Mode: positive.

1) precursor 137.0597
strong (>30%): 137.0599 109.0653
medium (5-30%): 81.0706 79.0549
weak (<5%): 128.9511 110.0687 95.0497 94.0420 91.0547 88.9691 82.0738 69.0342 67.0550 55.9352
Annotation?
Composition C8H9O2+; not identified further. Observed at 3.9 min.
Peak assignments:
69.0342 C4H5O+ loss of C4H4O
79.0549 C6H7+ loss of C2H2O2
81.0706 C6H9+ loss of C2O2
91.0547 C7H7+ loss of CH2O2
109.0653 C7H9O+ loss of CO
137.0599 C8H9O2+ (precursor)

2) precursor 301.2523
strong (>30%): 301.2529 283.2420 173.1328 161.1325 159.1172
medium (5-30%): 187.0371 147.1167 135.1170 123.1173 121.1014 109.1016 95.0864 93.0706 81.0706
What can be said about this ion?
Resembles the [M+H-H2O]+ spectrum of Androsterone (CC12CCC3C(CCC4CC(O)CCC43C)C1CCC2=O, m/z 273.2213); the precursor differs by +C2H4. 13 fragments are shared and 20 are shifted. Ion formula C21H33O+. Treat the relationship as a lead only. Observed at 3.8 min.
Peak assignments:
81.0706 C6H9+
93.0706 C7H9+
95.0864 C7H11+
109.1016 C8H13+
121.1014 C9H13+
123.1173 C9H15+
135.1170 C10H15+
147.1167 C11H15+
159.1172 C12H15+
161.1325 C12H17+
173.1328 C13H17+
283.2420 C21H31+ loss of H2O
301.2529 C21H33O+ (precursor)

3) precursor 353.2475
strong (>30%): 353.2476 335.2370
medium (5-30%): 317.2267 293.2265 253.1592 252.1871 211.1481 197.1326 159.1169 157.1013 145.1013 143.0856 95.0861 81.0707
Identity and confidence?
Composition C24H33O2+; not identified further. Observed at 3.9 min.
Peak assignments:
81.0707 C6H9+
95.0861 C7H11+
143.0856 C11H11+
145.1013 C11H13+
157.1013 C12H13+
159.1169 C12H15+
197.1326 C15H17+
211.1481 C16H19+
252.1871 C19H24+•
253.1592 C18H21O+
293.2265 C22H29+ loss of C2H4O2
317.2267 C24H29+ loss of 2 H2O
335.2370 C24H31O+ loss of H2O
353.2476 C24H33O2+ (precursor)

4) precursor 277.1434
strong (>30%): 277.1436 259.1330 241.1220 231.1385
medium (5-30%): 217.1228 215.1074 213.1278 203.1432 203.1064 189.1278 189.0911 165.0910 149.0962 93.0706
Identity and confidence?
C16H21O4+; most likely C16H20O4 as [M+H]+. No structure assigned. Observed at 3.9 min.
Chance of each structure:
CC1=C(C)C(=O)C(CCC2(C)CCC(=O)O2)=C(C)C1=O as [M+H]+, p=21%
CC(=CCC1=C(C)C(=O)C(C)=C(C)C1=O)CCC(=O)O as [M+H]+, p=16%
Tocopheronic acid, CC1=C(C)C(=O)C(CCC(C)(O)CCC(=O)O)=C(C)C1=O as [M+H-H2O]+, p=7%
other, p=56%
Peak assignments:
93.0706 C7H9+
149.0962 C10H13O+
165.0910 C10H13O2+
189.0911 C12H13O2+ loss of C4H8O2
189.1278 C13H17O+ loss of C3H4O3
203.1064 C13H15O2+ loss of C3H6O2
203.1432 C14H19O+ loss of C2H2O3
213.1278 C15H17O+ loss of CH2O2 + H2O
215.1074 C14H15O2+ loss of C2H6O2
217.1228 C14H17O2+ loss of C2H4O2
231.1385 C15H19O2+ loss of CH2O2
241.1220 C16H17O2+ loss of 2 H2O
259.1330 C16H19O3+ loss of H2O
277.1436 C16H21O4+ (precursor)

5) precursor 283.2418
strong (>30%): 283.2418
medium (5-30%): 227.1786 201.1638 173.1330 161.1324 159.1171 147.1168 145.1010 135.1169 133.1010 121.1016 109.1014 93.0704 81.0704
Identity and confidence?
Composition C21H31+; not identified further. Observed at 3.8 min.
Chance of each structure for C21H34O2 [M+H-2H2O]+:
C=CC1CCC2C3C(O)CC4CC(O)CCC4(C)C3CCC12C, p=8%
C=CC1CCC2C3CCC4CC(O)CCC4(C)C3CC(O)C12C, p=8%
other, p=84%
Peak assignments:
81.0704 C6H9+
93.0704 C7H9+
109.1014 C8H13+
121.1016 C9H13+
133.1010 C10H13+
135.1169 C10H15+
145.1010 C11H13+
147.1168 C11H15+
159.1171 C12H15+
161.1324 C12H17+
173.1330 C13H17+
201.1638 C15H21+ loss of C6H10
283.2418 C21H31+ (precursor)

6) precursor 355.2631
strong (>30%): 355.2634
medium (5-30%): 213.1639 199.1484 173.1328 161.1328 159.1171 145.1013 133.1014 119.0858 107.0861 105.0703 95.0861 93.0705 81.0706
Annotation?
Composition C24H35O2+; not identified further. Likely class: Steroids and steroid derivatives. Observed at 3.8 min.
Peak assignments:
81.0706 C6H9+
93.0705 C7H9+
95.0861 C7H11+
105.0703 C8H9+
107.0861 C8H11+
119.0858 C9H11+
133.1014 C10H13+
145.1013 C11H13+
159.1171 C12H15+
161.1328 C12H17+
173.1328 C13H17+
199.1484 C15H19+
213.1639 C16H21+
355.2634 C24H35O2+ (precursor)

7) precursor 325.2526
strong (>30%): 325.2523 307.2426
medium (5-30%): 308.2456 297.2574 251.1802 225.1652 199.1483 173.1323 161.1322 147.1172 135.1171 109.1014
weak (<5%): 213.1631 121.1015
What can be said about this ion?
Composition C23H33O+; not identified further. Observed at 3.8 min.
Peak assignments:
109.1014 C8H13+
121.1015 C9H13+
135.1171 C10H15+
147.1172 C11H15+
161.1322 C12H17+
173.1323 C13H17+
199.1483 C15H19+
225.1652 C17H21+
251.1802 C19H23+ loss of C4H10O
297.2574 C22H33+ loss of CO
307.2426 C23H31+ loss of H2O
325.2523 C23H33O+ (precursor)

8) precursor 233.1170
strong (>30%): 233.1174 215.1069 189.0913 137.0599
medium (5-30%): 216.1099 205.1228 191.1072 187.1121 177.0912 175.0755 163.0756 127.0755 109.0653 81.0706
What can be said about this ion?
Composition C14H17O3+; not identified further. Observed at 3.9 min.
Peak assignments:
81.0706 C6H9+
109.0653 C7H9O+
127.0755 C7H11O2+
137.0599 C8H9O2+ loss of C6H8O
163.0756 C10H11O2+ loss of C4H6O
175.0755 C11H11O2+ loss of C3H6O
177.0912 C11H13O2+ loss of C3H4O
187.1121 C13H15O+ loss of CH2O2
189.0913 C12H13O2+ loss of C2H4O
191.1072 C12H15O2+ loss of C2H2O
205.1228 C13H17O2+ loss of CO
215.1069 C14H15O2+ loss of H2O
233.1174 C14H17O3+ (precursor)

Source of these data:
Sample origin: Rattus norvegicus
Instrument: Q Exactive
This injection: time: time point 4; method: C18 reverse phase, positive mode, Q Exactive; material: feces; sleep: sleep deprivation; treatment: prebiotic diet (GOS and polydextrose); latitude and longitude as deposited: 42.06 N, 87.67 W; extract: methanol-water methanol-water (1:1); strain: Sprague Dawley
Study: ONR Primary - Stool and Plasma
